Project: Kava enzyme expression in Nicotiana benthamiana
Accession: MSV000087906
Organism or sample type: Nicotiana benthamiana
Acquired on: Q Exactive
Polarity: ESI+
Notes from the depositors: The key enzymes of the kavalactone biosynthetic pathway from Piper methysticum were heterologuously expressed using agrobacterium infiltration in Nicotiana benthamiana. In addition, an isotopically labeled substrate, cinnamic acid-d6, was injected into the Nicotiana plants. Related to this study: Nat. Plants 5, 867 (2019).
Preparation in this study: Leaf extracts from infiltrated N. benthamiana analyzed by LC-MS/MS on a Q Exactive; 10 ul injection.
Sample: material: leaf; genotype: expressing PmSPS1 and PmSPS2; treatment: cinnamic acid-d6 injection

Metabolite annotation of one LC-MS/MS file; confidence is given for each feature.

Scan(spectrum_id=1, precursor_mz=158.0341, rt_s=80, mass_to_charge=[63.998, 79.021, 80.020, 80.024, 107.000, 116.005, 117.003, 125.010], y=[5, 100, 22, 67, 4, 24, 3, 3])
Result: Unknown.

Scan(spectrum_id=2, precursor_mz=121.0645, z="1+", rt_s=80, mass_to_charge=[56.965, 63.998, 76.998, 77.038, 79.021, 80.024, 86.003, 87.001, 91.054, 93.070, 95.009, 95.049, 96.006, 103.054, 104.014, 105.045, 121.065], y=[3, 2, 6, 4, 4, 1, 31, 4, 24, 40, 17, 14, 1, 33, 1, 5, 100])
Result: Ion formula C8H9O+; adduct and structure open. (p = 1.00).
Peak formulas, by exact mass: 121.065 C8H9O+ (precursor) | 103.054 C8H7+ | 95.049 C6H7O+ | 93.070 C7H9+ | 91.054 C7H7+ | 77.038 C6H5+

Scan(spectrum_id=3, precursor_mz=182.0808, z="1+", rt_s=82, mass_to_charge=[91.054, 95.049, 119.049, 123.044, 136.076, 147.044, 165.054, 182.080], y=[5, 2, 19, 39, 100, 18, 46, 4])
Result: Neutral formula C9H11NO3 ([M+H]+); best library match Tyrosine, SMILES NC(Cc1ccc(O)cc1)C(=O)O. (Carboxylic acids and derivatives).
Peak formulas, by exact mass: 182.080 C9H12NO3+ (precursor) | 165.054 C9H9O3+ | 147.044 C9H7O2+ | 136.076 C8H10NO+ | 123.044 C7H7O2+ | 119.049 C8H7O+ | 95.049 C6H7O+ | 91.054 C7H7+
